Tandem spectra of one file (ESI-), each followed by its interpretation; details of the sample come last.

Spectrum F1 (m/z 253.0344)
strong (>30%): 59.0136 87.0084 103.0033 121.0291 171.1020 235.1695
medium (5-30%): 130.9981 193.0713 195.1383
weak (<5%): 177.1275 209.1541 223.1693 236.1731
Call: Ion C11H9O7-, likely [M-H]- of C11H10O7; structure open. Eluted at 4.2 min. Collision energy 30.
Possible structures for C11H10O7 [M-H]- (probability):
Benzoyl meso-tartaric acid, O=C(OC(C(=O)O)C(O)C(=O)O)c1ccccc1, p=0.21
4-benzoyloxy-2,3-dihydroxy-4-oxobutanoic acid, O=C(OC(=O)C(O)C(O)C(=O)O)c1ccccc1, p=0.05
none of these, p=0.74
Peak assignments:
59.0136: C2H3O2-
87.0084: C3H3O3-
103.0033: C3H3O4-
121.0291: C7H5O2-
130.9981: C4H3O5-

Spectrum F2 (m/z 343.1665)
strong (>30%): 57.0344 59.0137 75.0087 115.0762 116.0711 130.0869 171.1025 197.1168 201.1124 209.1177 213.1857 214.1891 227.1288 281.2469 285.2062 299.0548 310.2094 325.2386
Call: Ion C18H28ClO4-, likely [M+Cl]- of C18H28O4; structure open. This ion alone may not settle the call. Eluted at 4.3 min. Collision energy 30.
Peak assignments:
57.0344: C3H5O-
59.0137: C2H3O2-
75.0087: C2H3O3-
115.0762: C6H11O2-
171.1025: C9H15O3-
197.1168: C11H17O3-
201.1124: C10H17O4-
209.1177: C12H17O3-
213.1857: C13H25O2-
227.1288: C12H19O4-

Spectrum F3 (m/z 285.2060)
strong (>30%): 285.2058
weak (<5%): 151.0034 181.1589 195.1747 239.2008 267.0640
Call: Composition C16H29O4-; not identified further. Eluted at 4.2 min. Collision energy 30.
Peak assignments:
181.1589: C12H21O-
195.1747: C13H23O- (loss of C3H6O3)
239.2008: C15H27O2- (loss of CH2O2)
285.2058: C16H29O4- precursor

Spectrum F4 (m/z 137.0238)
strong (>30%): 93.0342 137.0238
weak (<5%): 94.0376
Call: Composition C7H5O3-; not identified further. Eluted at 4.2 min. Collision energy 30.
Peak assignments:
93.0342: C6H5O- (loss of CO2)
137.0238: C7H5O3- precursor

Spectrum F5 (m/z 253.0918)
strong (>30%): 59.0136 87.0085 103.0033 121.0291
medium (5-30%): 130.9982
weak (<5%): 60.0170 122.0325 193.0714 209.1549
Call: Composition C9H17O8-; not identified further. Eluted at 4.3 min. Collision energy 30.
Possible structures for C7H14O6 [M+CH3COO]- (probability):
Quebrachitol, COC1C(O)C(O)C(O)C(O)C1O, p=0.10
Methyl beta-galactoside, COC1OC(CO)C(O)C(O)C1O, p=0.04
none of these, p=0.86
Peak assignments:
59.0136: C2H3O2-
87.0085: C3H3O3-
103.0033: C3H3O4-
121.0291: C7H5O2-
130.9982: C4H3O5-

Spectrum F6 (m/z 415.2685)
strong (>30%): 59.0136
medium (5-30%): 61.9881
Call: Not annotated. Eluted at 4.1 min. Collision energy 30.

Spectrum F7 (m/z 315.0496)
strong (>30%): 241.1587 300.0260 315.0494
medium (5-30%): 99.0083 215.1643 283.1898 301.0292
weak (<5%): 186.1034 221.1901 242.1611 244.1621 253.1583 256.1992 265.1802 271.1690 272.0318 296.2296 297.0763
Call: Composition C16H11O7-; not identified further. Eluted at 4.1 min. Collision energy 30.
Peak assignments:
99.0083: C4H3O3-
300.0260: C15H8O7-•
315.0494: C16H11O7- precursor

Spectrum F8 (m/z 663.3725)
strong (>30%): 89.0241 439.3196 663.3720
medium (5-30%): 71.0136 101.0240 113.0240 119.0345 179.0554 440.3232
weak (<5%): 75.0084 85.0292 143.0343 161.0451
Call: [M-H]- of C36H56O11. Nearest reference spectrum Medicagenic acid 3-O-beta-D-glucoside, C1(C)(C(=O)O)C(OC2OC(CO)C(O)C(O)C2O)C(O)CC2(C)C1CCC1(C)C2CC=C2C3CC(C)(C)CCC3(C(=O)O)CCC21C; the fit is partial, so an isomer is as likely. Class: Lipids and lipid-like molecules > Prenol lipids. Eluted at 4.2 min. Collision energy 30.
Peak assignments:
89.0241: C3H5O3-
113.0240: C5H5O3-
161.0451: C6H9O5-
179.0554: C6H11O6-
439.3196: C29H43O3-
663.3720: C36H55O11- precursor

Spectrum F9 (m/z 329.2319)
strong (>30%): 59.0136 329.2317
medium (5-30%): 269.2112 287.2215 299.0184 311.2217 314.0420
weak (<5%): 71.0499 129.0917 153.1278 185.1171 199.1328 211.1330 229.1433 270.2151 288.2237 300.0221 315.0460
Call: Composition C18H33O5-; not identified further. Eluted at 4.2 min. Collision energy 30.
Peak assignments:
59.0136: C2H3O2-
129.0917: C7H13O2-
153.1278: C10H17O-
185.1171: C10H17O3-
199.1328: C11H19O3-
229.1433: C12H21O4-
269.2112: C16H29O3- (loss of C2H4O2)
287.2215: C16H31O4- (loss of C2H2O)
311.2217: C18H31O4- (loss of H2O)
329.2317: C18H33O5- precursor

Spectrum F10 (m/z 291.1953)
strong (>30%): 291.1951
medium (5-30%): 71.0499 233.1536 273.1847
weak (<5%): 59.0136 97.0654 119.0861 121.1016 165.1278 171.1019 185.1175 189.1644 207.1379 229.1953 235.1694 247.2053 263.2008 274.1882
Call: Composition C18H27O3-; not identified further. Eluted at 4.2 min. Collision energy 30.
Peak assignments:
59.0136: C2H3O2-
71.0499: C4H7O-
97.0654: C6H9O-
119.0861: C9H11-
121.1016: C9H13-
165.1278: C11H17O-
171.1019: C9H15O3-
185.1175: C10H17O3-
189.1644: C14H21-
207.1379: C13H19O2- (loss of C5H8O)
229.1953: C17H25- (loss of CH2O3)
233.1536: C15H21O2- (loss of C3H6O)
235.1694: C15H23O2- (loss of C3H4O)
247.2053: C17H27O- (loss of CO2)
263.2008: C17H27O2- (loss of CO)
273.1847: C18H25O2- (loss of H2O)
291.1951: C18H27O3- precursor

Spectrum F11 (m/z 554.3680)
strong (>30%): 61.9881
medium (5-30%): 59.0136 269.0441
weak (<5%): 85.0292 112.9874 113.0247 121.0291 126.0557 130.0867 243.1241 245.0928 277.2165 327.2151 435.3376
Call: Not annotated. Eluted at 4.3 min. Collision energy 30.

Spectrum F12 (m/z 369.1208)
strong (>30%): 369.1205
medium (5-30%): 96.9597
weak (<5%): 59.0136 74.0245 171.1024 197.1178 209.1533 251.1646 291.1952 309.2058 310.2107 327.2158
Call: Ion C14H25O9S-, likely [M-H]- of C14H26O9S; structure open. Eluted at 4.1 min. Collision energy 30.
Possible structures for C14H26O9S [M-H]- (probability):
C=CC(CCCCC)OC1OC(CO)C(O)C(OS(=O)(=O)O)C1O (in silico), p=0.09
C=CC(CCCCC)OC1OC(COS(=O)(=O)O)C(O)C(O)C1O, p=0.06
C=CCCCCCCOC1OC(COS(=O)(=O)O)C(O)C(O)C1O, p=0.04
C=CC(CCCCC)OC1OC(CO)C(O)C(O)C1OS(=O)(=O)O (in silico), p=0.03
none of these, p=0.78
Peak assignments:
59.0136: C2H3O2-
96.9597: HO4S-
171.1024: C9H15O3-
197.1178: C11H17O3-
209.1533: C13H21O2-
369.1205: C14H25O9S- precursor

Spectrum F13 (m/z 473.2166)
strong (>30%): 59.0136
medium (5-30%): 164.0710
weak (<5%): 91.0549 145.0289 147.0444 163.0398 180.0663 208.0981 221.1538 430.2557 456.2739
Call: No confident match or formula. Eluted at 4.2 min. Collision energy 30.

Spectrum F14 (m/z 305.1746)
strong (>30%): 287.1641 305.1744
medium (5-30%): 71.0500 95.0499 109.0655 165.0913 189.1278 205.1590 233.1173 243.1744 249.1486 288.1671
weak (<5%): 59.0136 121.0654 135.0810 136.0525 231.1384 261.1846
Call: Composition C18H25O4-; not identified further. Eluted at 4.1 min. Collision energy 30.
Peak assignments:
71.0500: C4H7O-
95.0499: C6H7O-
109.0655: C7H9O-
135.0810: C9H11O-
165.0913: C10H13O2-
189.1278: C13H17O-
205.1590: C14H21O-
233.1173: C14H17O3- (loss of C4H8O)
243.1744: C17H23O- (loss of CH2O3)
249.1486: C15H21O3- (loss of C3H4O)
261.1846: C17H25O2- (loss of CO2)
287.1641: C18H23O3- (loss of H2O)
305.1744: C18H25O4- precursor

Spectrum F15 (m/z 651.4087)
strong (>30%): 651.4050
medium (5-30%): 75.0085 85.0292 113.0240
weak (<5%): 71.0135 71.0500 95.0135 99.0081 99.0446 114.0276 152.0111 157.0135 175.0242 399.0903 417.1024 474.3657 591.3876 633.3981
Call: Composition C36H59O10-; not identified further. Eluted at 4.2 min. Collision energy 30.
Peak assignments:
71.0135: C3H3O2-
71.0500: C4H7O-
75.0085: C2H3O3-
85.0292: C4H5O2-
95.0135: C5H3O2-
99.0081: C4H3O3-
99.0446: C5H7O2-
113.0240: C5H5O3-
152.0111: C7H4O4-•
157.0135: C6H5O5-
175.0242: C6H7O6-
591.3876: C34H55O8- (loss of C2H4O2)
633.3981: C36H57O9- (loss of H2O)
651.4050: C36H59O10- precursor

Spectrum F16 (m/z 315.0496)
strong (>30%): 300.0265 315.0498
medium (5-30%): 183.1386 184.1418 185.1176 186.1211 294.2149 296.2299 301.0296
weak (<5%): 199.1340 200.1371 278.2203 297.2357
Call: Composition C16H11O7-; not identified further. Eluted at 4.2 min. Collision energy 30.
Peak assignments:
300.0265: C15H8O7-•
315.0498: C16H11O7- precursor

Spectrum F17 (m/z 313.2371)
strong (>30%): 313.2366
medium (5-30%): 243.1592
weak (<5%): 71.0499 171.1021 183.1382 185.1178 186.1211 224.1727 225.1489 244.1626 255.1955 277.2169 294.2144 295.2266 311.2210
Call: Composition C18H33O4-; not identified further. Likely class: Fatty Acyls. Eluted at 4.1 min. Collision energy 30.
Peak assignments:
71.0499: C4H7O-
171.1021: C9H15O3-
183.1382: C11H19O2-
185.1178: C10H17O3-
225.1489: C13H21O3- (loss of C5H12O)
243.1592: C13H23O4- (loss of C5H10)
255.1955: C15H27O3- (loss of C3H6O)
295.2266: C18H31O3- (loss of H2O)
313.2366: C18H33O4- precursor

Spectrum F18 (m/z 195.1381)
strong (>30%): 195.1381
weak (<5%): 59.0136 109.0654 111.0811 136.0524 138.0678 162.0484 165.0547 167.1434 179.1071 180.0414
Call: Composition C12H19O2-; not identified further. May be an in-source fragment. Eluted at 4.1 min. Collision energy 30.
Peak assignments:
59.0136: C2H3O2-
109.0654: C7H9O- (loss of C5H10O)
111.0811: C7H11O- (loss of C5H8O)
138.0678: C8H10O2-•
167.1434: C11H19O- (loss of CO)
179.1071: C11H15O2- (loss of CH4)
195.1381: C12H19O2- precursor

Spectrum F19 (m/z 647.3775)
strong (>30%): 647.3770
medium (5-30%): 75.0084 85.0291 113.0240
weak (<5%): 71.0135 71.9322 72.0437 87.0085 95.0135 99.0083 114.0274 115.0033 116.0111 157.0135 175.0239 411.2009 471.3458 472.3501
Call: Level 3: C36H56O10 | [M-H]- | Olean-12-en-28-oic acid, 3-(beta-D-glucopyranuronosyloxy)-23-hydroxy-, (3beta,5xi,9xi,18xi)- or isomer | CC1(C)CCC2(C(=O)O)CCC3(C)C(=CCC4C5(C)CCC(OC6OC(C(=O)O)C(O)C(O)C6O)C(C)(CO)C5CCC43C)C2C1. Class: Lipids and lipid-like molecules > Prenol lipids. Eluted at 4.2 min. Collision energy 30.
Peak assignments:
71.0135: C3H3O2-
75.0084: C2H3O3-
85.0291: C4H5O2-
87.0085: C3H3O3-
95.0135: C5H3O2-
99.0083: C4H3O3-
113.0240: C5H5O3-
115.0033: C4H3O4-
157.0135: C6H5O5-
175.0239: C6H7O6-
471.3458: C30H47O4-
647.3770: C36H55O10- precursor

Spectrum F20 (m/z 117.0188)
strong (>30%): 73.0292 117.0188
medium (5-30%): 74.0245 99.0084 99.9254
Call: Composition C4H5O4-; not identified further. Eluted at 4.2 min. Collision energy 30.
Peak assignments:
73.0292: C3H5O2- (loss of CO2)
99.0084: C4H3O3- (loss of H2O)
117.0188: C4H5O4- precursor

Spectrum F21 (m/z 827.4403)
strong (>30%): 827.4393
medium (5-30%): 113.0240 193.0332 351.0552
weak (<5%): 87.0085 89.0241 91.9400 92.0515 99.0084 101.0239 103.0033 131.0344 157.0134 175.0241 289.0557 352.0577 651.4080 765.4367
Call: Ion C42H67O16-, likely [M-H]- of C42H68O16; structure open. Eluted at 4.3 min. Collision energy 30.
Peak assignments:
99.0084: C4H3O3-
101.0239: C4H5O3-
103.0033: C3H3O4-
113.0240: C5H5O3-
131.0344: C5H7O4-
175.0241: C6H7O6-
289.0557: C11H13O9-
351.0552: C12H15O12-
651.4080: C36H59O10-
827.4393: C42H67O16- precursor

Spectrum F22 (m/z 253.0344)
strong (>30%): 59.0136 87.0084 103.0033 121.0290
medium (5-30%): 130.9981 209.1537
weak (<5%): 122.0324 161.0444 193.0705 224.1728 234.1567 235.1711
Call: Composition C11H9O7-; not identified further. Likely class: Benzene and substituted derivatives. Eluted at 4.1 min. Collision energy 30.
Peak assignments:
59.0136: C2H3O2-
87.0084: C3H3O3-
103.0033: C3H3O4-
121.0290: C7H5O2-
130.9981: C4H3O5-

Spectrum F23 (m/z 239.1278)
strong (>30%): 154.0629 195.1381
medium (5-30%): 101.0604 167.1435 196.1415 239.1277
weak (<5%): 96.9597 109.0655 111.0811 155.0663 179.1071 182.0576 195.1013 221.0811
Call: Ion C13H19O4-, likely [M-H]- of C13H20O4; structure open. Eluted at 4.1 min. Collision energy 30.
Possible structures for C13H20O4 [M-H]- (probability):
CC(C)CC(=O)C1=C(O)C(CC(C)C)OC1=O, p=0.07
CC(C)(C)C(=O)C1(O)OC(=O)C=C1C(C)(C)C (in silico), p=0.07
none of these, p=0.86
Peak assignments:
101.0604: C5H9O2-
154.0629: C8H10O3-•
167.1435: C11H19O- (loss of C2O3)
195.1381: C12H19O2- (loss of CO2)
239.1277: C13H19O4- precursor

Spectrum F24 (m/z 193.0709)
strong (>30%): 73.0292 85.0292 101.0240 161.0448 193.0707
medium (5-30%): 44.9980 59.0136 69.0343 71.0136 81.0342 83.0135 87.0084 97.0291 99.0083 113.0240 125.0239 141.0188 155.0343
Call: Tentative: Quebrachitol (C7H14O6, [M-H]-), COC1C(O)C(O)C(O)C(O)C1O, or a close isomer. Class: Organic oxygen compounds > Organooxygen compounds. Eluted at 4.2 min. Collision energy 30.
Peak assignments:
59.0136: C2H3O2-
69.0343: C4H5O-
71.0136: C3H3O2-
73.0292: C3H5O2-
81.0342: C5H5O-
83.0135: C4H3O2-
85.0292: C4H5O2-
87.0084: C3H3O3-
97.0291: C5H5O2- (loss of C2H8O4)
99.0083: C4H3O3- (loss of C3H10O3)
101.0240: C4H5O3- (loss of C3H8O3)
113.0240: C5H5O3- (loss of C2H8O3)
125.0239: C6H5O3- (loss of CH8O3)
141.0188: C6H5O4- (loss of CH8O2)
161.0448: C6H9O5- (loss of CH4O)
193.0707: C7H13O6- precursor

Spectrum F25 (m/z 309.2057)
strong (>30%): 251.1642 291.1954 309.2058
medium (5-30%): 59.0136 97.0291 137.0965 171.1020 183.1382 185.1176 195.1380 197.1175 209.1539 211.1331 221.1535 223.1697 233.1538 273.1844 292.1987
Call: Composition C18H29O4-; not identified further. Eluted at 4.1 min. Collision energy 30.
Peak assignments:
59.0136: C2H3O2-
97.0291: C5H5O2-
137.0965: C9H13O-
171.1020: C9H15O3-
183.1382: C11H19O2-
185.1176: C10H17O3-
195.1380: C12H19O2-
197.1175: C11H17O3-
209.1539: C13H21O2-
211.1331: C12H19O3- (loss of C6H10O)
221.1535: C14H21O2- (loss of C4H8O2)
223.1697: C14H23O2- (loss of C4H6O2)
233.1538: C15H21O2- (loss of C3H8O2)
251.1642: C15H23O3- (loss of C3H6O)
273.1844: C18H25O2- (loss of 2 H2O)
291.1954: C18H27O3- (loss of H2O)
309.2058: C18H29O4- precursor

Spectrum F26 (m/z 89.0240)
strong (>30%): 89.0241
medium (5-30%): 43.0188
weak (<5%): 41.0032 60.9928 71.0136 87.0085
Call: Composition C3H5O3-; not identified further. Eluted at 4.2 min. Collision energy 30.
Peak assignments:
41.0032: C2HO- (loss of CH4O2)
43.0188: C2H3O- (loss of CH2O2)
60.9928: CHO3- (loss of C2H4)
71.0136: C3H3O2- (loss of H2O)
89.0241: C3H5O3- precursor

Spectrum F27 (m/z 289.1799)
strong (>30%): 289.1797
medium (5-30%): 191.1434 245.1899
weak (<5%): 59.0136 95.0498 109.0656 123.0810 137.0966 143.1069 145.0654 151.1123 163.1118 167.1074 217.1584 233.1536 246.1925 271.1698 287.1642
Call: Composition C18H25O3-; not identified further. Eluted at 4.2 min. Collision energy 30.
Peak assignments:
59.0136: C2H3O2-
95.0498: C6H7O-
109.0656: C7H9O-
123.0810: C8H11O-
137.0966: C9H13O-
143.1069: C8H15O2-
145.0654: C10H9O-
151.1123: C10H15O-
163.1118: C11H15O-
167.1074: C10H15O2-
191.1434: C13H19O- (loss of C5H6O2)
217.1584: C15H21O- (loss of C3H4O2)
233.1536: C15H21O2- (loss of C3H4O)
245.1899: C17H25O- (loss of CO2)
271.1698: C18H23O2- (loss of H2O)
289.1797: C18H25O3- precursor

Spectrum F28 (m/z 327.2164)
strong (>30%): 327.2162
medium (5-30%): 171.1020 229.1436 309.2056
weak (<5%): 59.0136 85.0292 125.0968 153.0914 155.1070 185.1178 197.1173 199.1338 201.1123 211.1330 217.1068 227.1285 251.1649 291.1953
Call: Composition C18H31O5-; not identified further. Likely class: Fatty Acyls. Eluted at 4.1 min. Collision energy 30.
Peak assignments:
59.0136: C2H3O2-
85.0292: C4H5O2-
125.0968: C8H13O-
153.0914: C9H13O2-
155.1070: C9H15O2-
171.1020: C9H15O3-
185.1178: C10H17O3-
197.1173: C11H17O3-
199.1338: C11H19O3-
201.1123: C10H17O4-
211.1330: C12H19O3-
217.1068: C10H17O5-
227.1285: C12H19O4-
229.1436: C12H21O4- (loss of C6H10O)
251.1649: C15H23O3- (loss of C3H8O2)
291.1953: C18H27O3- (loss of 2 H2O)
309.2056: C18H29O4- (loss of H2O)
327.2162: C18H31O5- precursor

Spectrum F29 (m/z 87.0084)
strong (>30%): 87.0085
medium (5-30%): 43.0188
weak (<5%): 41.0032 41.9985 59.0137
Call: Composition C3H3O3-; not identified further. Eluted at 4.3 min. Collision energy 30.
Peak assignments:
41.0032: C2HO- (loss of CH2O2)
43.0188: C2H3O- (loss of CO2)
59.0137: C2H3O2- (loss of CO)
87.0085: C3H3O3- precursor

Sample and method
Source: Medicago sativa (alfalfa silage)
Acquired on: Thermo Orbitrap Exploris 120
Study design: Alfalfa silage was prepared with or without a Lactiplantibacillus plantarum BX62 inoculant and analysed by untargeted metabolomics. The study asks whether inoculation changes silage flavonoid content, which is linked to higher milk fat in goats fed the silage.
Material: alfalfa silage
Treatment: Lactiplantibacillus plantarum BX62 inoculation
Method: negative mode
This injection: chromatography: Reversed phase; Phenomenex Kinetex HILIC (50 x 2.1 mm, 2.6 μm); sample source: BX62 Silage
Study: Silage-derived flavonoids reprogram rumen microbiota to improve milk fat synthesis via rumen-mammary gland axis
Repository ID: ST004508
